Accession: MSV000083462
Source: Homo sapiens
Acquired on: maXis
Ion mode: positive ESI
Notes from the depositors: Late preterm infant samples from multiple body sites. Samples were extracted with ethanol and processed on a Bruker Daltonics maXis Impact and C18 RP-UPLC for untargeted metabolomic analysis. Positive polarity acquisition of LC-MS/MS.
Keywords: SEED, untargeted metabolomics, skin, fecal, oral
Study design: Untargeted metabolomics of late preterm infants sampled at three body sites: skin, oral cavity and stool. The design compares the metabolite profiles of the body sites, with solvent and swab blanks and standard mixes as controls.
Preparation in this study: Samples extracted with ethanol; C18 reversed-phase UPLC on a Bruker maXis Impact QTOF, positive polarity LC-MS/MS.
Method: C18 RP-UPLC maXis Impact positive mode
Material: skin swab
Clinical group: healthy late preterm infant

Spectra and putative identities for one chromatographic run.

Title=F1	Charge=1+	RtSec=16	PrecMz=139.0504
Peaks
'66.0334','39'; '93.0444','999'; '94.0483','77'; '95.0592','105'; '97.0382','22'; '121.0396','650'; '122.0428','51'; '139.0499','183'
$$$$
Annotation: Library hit: Urocanic acid; C6H6N2O2; [M+H]+; O=C(O)C=Cc1c[nH]cn1.
Peak formulas, by exact mass: 66.0334 = C4H4N+ | 93.0444 = C5H5N2+ | 95.0592 = C5H7N2+ | 97.0382 = C4H5N2O+ | 121.0396 = C6H5N2O+ | 139.0499 = C6H7N2O2+ precursor

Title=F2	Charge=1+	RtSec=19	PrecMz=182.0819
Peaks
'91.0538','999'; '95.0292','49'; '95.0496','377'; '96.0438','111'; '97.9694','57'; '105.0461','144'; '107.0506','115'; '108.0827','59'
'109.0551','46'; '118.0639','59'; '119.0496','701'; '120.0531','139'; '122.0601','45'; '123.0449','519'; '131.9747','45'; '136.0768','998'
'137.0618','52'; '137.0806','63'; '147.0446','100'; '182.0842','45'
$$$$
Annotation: C9H11NO3, seen as [M+H]+. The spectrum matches Tyrosine, NC(Cc1ccc(O)cc1)C(=O)O (MSI level 2). The spectrum does not separate it from 3-Hydroxyphenylalanine (NC(Cc1cccc(O)c1)C(=O)O).
Peak formulas, by exact mass: 91.0538 = C7H7+ | 95.0496 = C6H7O+ | 118.0639 = C8H8N+ | 119.0496 = C8H7O+ | 123.0449 = C7H7O2+ | 136.0768 = C8H10NO+ | 147.0446 = C9H7O2+

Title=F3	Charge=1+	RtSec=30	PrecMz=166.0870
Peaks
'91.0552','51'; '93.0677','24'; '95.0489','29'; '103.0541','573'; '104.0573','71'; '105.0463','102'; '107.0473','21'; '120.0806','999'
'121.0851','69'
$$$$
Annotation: Putatively Phenylalanine (C9H11NO2, [M+H]+): C(c1ccccc1)C(N)C(=O)O Regioisomers cannot be ruled out by MS2.
Peak formulas, by exact mass: 91.0552 = C7H7+ benzyl/tropylium | 95.0489 = C6H7O+ | 103.0541 = C8H7+ | 120.0806 = C8H10N+ phenylalanine immonium

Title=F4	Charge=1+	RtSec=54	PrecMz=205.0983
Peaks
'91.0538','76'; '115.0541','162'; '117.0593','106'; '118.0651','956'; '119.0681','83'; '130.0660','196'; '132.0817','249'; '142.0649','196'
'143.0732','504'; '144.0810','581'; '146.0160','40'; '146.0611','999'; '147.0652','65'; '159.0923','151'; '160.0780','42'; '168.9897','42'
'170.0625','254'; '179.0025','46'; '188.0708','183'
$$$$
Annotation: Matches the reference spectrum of Tryptophan. Formula C11H12N2O2, ion [M+H]+, structure [nH]1cc(CC(N)C(=O)O)c2ccccc12.
Peak formulas, by exact mass: 91.0538 = C7H7+ | 115.0541 = C9H7+ | 118.0651 = C8H8N+ | 130.0660 = C9H8N+ indolylmethyl (quinolinium) | 132.0817 = C9H10N+ | 142.0649 = C10H8N+ | 144.0810 = C10H10N+ | 146.0611 = C9H8NO+ | 159.0923 = C10H11N2+ tryptophan immonium | 188.0708 = C11H10NO2+

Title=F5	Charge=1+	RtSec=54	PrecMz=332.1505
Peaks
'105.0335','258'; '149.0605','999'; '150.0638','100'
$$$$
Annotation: Best structure, with high confidence: Diethylene glycol dibenzoate, O=C(OCCOCCOC(=O)c1ccccc1)c1ccccc1 (C18H18O5, [M+NH4]+). Confidence 0.97.
Candidates for C18H18O5 [M+NH4]+, with the chance of each: Diethylene glycol dibenzoate, O=C(OCCOCCOC(=O)c1ccccc1)c1ccccc1 (0.97) | none of these (0.03)
Peak formulas, by exact mass: 105.0335 = C7H5O+ benzoyl | 149.0605 = C9H9O2+

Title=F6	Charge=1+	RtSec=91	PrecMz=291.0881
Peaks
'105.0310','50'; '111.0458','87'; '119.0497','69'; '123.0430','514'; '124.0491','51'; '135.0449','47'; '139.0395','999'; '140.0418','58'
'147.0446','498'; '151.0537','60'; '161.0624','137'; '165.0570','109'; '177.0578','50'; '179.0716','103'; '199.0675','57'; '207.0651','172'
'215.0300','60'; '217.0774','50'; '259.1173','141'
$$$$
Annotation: Putatively epicatechin (C15H14O6, [M+H]+): Oc1cc(O)c2c(c1)OC(c1ccc(O)c(O)c1)C(O)C2 Could also be 3`,4,4`,5,7-Pentahydroxyflavan (Oc1cc(O)c2c(c1)OC(c1ccc(O)c(O)c1)CC2O).
Peak formulas, by exact mass: 119.0497 = C8H7O+ | 123.0430 = C7H7O2+ | 135.0449 = C8H7O2+ | 139.0395 = C7H7O3+ | 147.0446 = C9H7O2+ | 179.0716 = C10H11O3+ | 207.0651 = C11H11O4+

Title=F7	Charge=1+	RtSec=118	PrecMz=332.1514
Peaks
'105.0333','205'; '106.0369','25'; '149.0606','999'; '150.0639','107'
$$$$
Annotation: Best structure, with high confidence: Diethylene glycol dibenzoate, O=C(OCCOCCOC(=O)c1ccccc1)c1ccccc1 (C18H18O5, [M+NH4]+). Confidence 0.97.
Candidates for C18H18O5 [M+NH4]+, with the chance of each: Diethylene glycol dibenzoate, O=C(OCCOCCOC(=O)c1ccccc1)c1ccccc1 (0.97) | none of these (0.03)
Peak formulas, by exact mass: 105.0333 = C7H5O+ benzoyl | 149.0606 = C9H9O2+

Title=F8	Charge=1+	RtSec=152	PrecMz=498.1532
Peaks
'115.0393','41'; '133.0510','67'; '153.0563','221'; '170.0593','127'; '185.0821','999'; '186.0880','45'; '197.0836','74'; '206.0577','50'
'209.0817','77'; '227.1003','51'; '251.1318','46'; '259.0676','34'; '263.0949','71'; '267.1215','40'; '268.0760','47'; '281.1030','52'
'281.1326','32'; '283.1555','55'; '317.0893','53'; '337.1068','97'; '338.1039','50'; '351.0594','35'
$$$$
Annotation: The ion is C19H29N3NaO9S+. This ion alone may not settle the call. Confidence 0.94.
Peak formulas, by exact mass: 115.0393 = C5H7O3+ | 133.0510 = C5H9O4+ | 153.0563 = C8H9O3+ | 185.0821 = C9H13O4+ | 197.0836 = C7H17O4S+ | 209.0817 = C11H13O4+ | 227.1003 = C8H16N2NaO4+ | 251.1318 = C11H23O4S+

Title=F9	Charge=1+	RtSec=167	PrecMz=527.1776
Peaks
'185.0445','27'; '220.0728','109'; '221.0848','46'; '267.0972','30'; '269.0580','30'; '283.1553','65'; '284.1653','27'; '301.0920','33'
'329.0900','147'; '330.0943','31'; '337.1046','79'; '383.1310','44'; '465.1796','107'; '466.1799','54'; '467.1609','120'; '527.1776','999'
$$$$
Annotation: Ion C22H32NaO13+, likely [M+Na]+ of C22H32O13; structure open. Class: Saccharolipids. Confidence 0.94.
Candidates for C22H32O13 [M+Na]+, with the chance of each: COc1cc(CCO)cc(OC)c1OC1OC(COC(=O)CC(C)(O)CC(=O)O)C(O)C(O)C1O (in silico) (0.10) | COc1cc(CC(O)CO)ccc1OC1OC(COC(=O)CC(C)(O)CC(=O)O)C(O)C(O)C1O (in silico) (0.04) | none of these (0.86)
Peak formulas, by exact mass: 267.0972 = C15H16NaO3+ | 329.0900 = C14H17O9+ | 337.1046 = C20H17O5+ | 467.1609 = C22H27O11+ | 527.1776 = C22H32NaO13+ precursor

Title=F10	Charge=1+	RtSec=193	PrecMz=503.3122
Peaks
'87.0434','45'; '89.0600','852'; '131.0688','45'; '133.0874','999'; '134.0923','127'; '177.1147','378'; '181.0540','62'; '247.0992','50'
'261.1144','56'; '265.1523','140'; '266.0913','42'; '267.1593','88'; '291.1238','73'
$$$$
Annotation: Best structure, with high confidence: undecaethylene glycol, OCCOCCOCCOCCOCCOCCOCCOCCOCCOCCOCCO (C22H46O12, [M+H]+). Confidence 0.93.
Candidates for C22H46O12 [M+H]+, with the chance of each: undecaethylene glycol, OCCOCCOCCOCCOCCOCCOCCOCCOCCOCCOCCO (0.93) | none of these (0.07)
Peak formulas, by exact mass: 87.0434 = C4H7O2+ | 89.0600 = C4H9O2+ | 131.0688 = C6H11O3+ | 133.0874 = C6H13O3+ | 247.0992 = C14H15O4+ | 261.1144 = C15H17O4+ | 267.1593 = C15H23O4+

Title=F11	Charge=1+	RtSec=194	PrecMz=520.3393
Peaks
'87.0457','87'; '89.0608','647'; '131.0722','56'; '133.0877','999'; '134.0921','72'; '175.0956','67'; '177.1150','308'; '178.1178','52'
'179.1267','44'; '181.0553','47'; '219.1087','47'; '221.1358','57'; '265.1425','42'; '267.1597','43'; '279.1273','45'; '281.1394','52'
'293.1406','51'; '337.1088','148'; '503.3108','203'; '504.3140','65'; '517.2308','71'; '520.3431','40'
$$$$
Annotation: The ion is C22H50NO12+. Confidence 0.97.
Peak formulas, by exact mass: 87.0457 = C4H7O2+ | 89.0608 = C4H9O2+ | 131.0722 = C6H11O3+ | 133.0877 = C6H13O3+ | 175.0956 = C8H15O4+ | 179.1267 = C8H19O4+ | 265.1425 = C15H21O4+ | 267.1597 = C15H23O4+ | 281.1394 = C15H21O5+ | 503.3108 = C22H47O12+

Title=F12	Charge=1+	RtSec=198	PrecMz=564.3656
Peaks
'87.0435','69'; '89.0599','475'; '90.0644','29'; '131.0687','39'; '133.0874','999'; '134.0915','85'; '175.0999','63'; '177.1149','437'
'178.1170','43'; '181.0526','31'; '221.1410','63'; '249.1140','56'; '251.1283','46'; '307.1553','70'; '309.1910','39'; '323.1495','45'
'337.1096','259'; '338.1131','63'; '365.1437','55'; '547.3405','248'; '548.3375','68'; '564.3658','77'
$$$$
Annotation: The ion is C24H54NO13+. Class: Organooxygen compounds. Confidence 1.00.
Peak formulas, by exact mass: 87.0435 = C4H7O2+ | 89.0599 = C4H9O2+ | 133.0874 = C6H13O3+ | 249.1140 = C14H17O4+ | 251.1283 = C14H19O4+ | 307.1553 = C17H23O5+ | 564.3658 = C24H54NO13+ precursor

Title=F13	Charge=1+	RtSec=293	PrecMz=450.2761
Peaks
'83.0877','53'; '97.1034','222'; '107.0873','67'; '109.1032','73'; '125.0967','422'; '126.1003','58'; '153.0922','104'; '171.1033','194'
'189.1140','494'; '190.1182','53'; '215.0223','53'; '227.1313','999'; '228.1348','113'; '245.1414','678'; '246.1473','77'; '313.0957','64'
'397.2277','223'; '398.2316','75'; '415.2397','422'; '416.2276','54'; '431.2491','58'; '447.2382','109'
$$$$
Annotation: The ion is C21H40NO9+. Confidence 1.00.
Peak formulas, by exact mass: 107.0873 = C8H11+ | 109.1032 = C8H13+ | 125.0967 = C8H13O+ | 153.0922 = C9H13O2+ | 171.1033 = C9H15O3+ | 189.1140 = C9H17O4+ | 416.2276 = C20H34NO8+

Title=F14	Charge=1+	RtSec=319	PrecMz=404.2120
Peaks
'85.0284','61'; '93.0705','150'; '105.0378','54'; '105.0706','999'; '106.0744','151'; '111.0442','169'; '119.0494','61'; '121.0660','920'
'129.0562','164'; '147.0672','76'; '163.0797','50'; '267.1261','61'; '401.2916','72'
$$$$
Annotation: Ion C22H30NO6+, likely [M+NH4]+ of C22H26O6; structure open. Confidence 0.95.
Candidates for C22H26O6 [M+NH4]+, with the chance of each: Cc1ccc(C2OC3COC(c4ccc(C)cc4)OC3C(C(O)CO)O2)cc1 (0.47) | Cc1ccc(C2OCC(C(O)C(O)C3COC(c4ccc(C)cc4)O3)O2)cc1 (0.09) | Cc1ccccc1C1OC2COC(c3ccccc3C)OC2C(C(O)CO)O1 (0.04) | Cc1ccc(C2OCC(C3OC(c4ccc(C)cc4)OC3C(O)CO)O2)cc1 (0.03) | none of these (0.37)
Peak formulas, by exact mass: 85.0284 = C4H5O2+ | 93.0705 = C7H9+ | 105.0706 = C8H9+ | 111.0442 = C6H7O2+ | 119.0494 = C8H7O+ | 121.0660 = C8H9O+ | 129.0562 = C6H9O3+ | 147.0672 = C6H11O4+

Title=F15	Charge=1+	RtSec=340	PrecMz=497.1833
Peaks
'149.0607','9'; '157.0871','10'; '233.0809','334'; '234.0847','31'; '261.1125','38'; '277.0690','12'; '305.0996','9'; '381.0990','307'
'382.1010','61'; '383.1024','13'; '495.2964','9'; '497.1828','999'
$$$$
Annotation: Ion C25H30NaO9+, likely [M+Na]+ of C25H30O9; structure open. Confidence 0.92.
Peak formulas, by exact mass: 381.0990 = C19H18NaO7+ | 497.1828 = C25H30NaO9+ precursor

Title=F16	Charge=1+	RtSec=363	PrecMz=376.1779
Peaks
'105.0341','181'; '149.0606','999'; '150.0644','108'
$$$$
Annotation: Best structure, with high confidence: Triethylene glycol dibenzoate, O=C(OCCOCCOCCOC(=O)c1ccccc1)c1ccccc1 (C20H22O6, [M+NH4]+). Class: Benzene and substituted derivatives. Confidence 0.97.
Candidates for C20H22O6 [M+NH4]+, with the chance of each: Triethylene glycol dibenzoate, O=C(OCCOCCOCCOC(=O)c1ccccc1)c1ccccc1 (0.97) | none of these (0.03)
Peak formulas, by exact mass: 105.0341 = C7H5O+ benzoyl | 149.0606 = C9H9O2+

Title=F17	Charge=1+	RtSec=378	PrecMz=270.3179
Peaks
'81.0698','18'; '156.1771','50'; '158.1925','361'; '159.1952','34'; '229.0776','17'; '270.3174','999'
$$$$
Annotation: The ion is C18H40N+. Class: Organonitrogen compounds. Confidence 0.95.
Candidates for C18H40N [M]+, with the chance of each: Dimethyldioctylammonium, CCCCCCCC[N+](C)(C)CCCCCCCC (0.47) | none of these (0.53)
Peak formulas, by exact mass: 158.1925 = C10H24N+ | 270.3174 = C18H40N+ precursor

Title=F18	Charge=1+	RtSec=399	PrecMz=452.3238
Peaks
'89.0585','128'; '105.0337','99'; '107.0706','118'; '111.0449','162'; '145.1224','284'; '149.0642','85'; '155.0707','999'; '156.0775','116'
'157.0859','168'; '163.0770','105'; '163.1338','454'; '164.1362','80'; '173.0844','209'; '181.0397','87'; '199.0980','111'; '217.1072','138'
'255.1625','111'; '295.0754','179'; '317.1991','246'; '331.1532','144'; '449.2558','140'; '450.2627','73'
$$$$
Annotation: The ion is C22H46NO8+. Confidence 1.00.
Peak formulas, by exact mass: 89.0585 = C4H9O2+ | 105.0337 = C7H5O+ | 107.0706 = C4H11O3+ | 111.0449 = C6H7O2+ | 145.1224 = C8H17O2+ | 155.0707 = C8H11O3+ | 157.0859 = C8H13O3+ | 163.0770 = C10H11O2+ | 163.1338 = C8H19O3+ | 199.0980 = C10H15O4+ | 217.1072 = C10H17O5+

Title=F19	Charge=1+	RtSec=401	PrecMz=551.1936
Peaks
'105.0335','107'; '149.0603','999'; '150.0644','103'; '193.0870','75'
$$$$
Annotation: The ion is C30H31O10+. Class: Benzene and substituted derivatives. Confidence 0.99.
Peak formulas, by exact mass: 105.0335 = C7H5O+ | 149.0603 = C9H9O2+ | 193.0870 = C11H13O3+

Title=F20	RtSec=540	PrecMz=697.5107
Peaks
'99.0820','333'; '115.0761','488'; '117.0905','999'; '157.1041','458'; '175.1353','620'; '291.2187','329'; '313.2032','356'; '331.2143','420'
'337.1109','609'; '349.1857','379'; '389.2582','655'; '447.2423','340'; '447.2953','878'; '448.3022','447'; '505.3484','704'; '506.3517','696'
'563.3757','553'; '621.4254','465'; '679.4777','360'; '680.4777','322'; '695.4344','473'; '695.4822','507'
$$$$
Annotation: Unknown.

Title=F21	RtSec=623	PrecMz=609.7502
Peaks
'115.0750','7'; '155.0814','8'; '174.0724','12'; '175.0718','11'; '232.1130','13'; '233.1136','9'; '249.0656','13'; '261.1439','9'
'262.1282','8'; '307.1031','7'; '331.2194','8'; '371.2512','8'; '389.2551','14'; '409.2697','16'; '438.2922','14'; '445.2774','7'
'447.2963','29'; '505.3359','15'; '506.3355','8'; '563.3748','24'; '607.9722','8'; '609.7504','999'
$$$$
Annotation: Not annotated.

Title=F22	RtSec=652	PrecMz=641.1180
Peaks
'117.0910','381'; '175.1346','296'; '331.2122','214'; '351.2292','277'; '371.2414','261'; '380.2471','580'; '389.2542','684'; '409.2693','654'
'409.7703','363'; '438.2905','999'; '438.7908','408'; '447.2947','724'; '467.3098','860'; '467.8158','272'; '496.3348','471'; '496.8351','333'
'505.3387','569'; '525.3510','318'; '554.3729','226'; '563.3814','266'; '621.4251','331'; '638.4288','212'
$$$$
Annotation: No confident match or formula.

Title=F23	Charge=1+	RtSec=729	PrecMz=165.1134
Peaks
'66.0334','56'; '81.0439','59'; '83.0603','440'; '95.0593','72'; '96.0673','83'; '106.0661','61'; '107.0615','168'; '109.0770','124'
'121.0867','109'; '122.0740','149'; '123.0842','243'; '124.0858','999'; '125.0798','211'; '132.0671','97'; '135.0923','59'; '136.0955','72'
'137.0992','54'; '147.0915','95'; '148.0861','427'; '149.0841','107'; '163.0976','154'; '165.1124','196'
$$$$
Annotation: Best ion formula, uncertain: C8H13N4+. Confidence 0.81.
Peak formulas, by exact mass: 66.0334 = C4H4N+ | 81.0439 = C4H5N2+ | 83.0603 = C4H7N2+ | 95.0593 = C5H7N2+ | 106.0661 = C7H8N+ | 107.0615 = C6H7N2+ | 109.0770 = C6H9N2+ | 124.0858 = C6H10N3+ | 148.0861 = C8H10N3+ | 149.0841 = C7H9N4+ | 165.1124 = C8H13N4+ precursor

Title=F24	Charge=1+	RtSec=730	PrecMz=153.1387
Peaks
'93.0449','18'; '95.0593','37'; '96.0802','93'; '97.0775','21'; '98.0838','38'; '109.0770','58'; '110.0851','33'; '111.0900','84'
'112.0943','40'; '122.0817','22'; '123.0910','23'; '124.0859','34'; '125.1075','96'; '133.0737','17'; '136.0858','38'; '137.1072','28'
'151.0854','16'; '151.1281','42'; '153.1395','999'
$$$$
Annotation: The ion is C9H17N2+. Confidence 0.99.
Peak formulas, by exact mass: 95.0593 = C5H7N2+ | 96.0802 = C6H10N+ | 97.0775 = C5H9N2+ | 109.0770 = C6H9N2+ | 111.0900 = C6H11N2+ | 123.0910 = C7H11N2+ | 125.1075 = C7H13N2+ | 137.1072 = C8H13N2+ | 153.1395 = C9H17N2+ precursor

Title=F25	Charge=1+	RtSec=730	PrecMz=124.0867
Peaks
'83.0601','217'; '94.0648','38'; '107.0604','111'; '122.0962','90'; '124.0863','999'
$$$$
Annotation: The ion is C6H10N3+. Confidence 1.00.
Peak formulas, by exact mass: 83.0601 = C4H7N2+ | 107.0604 = C6H7N2+ | 124.0863 = C6H10N3+ precursor
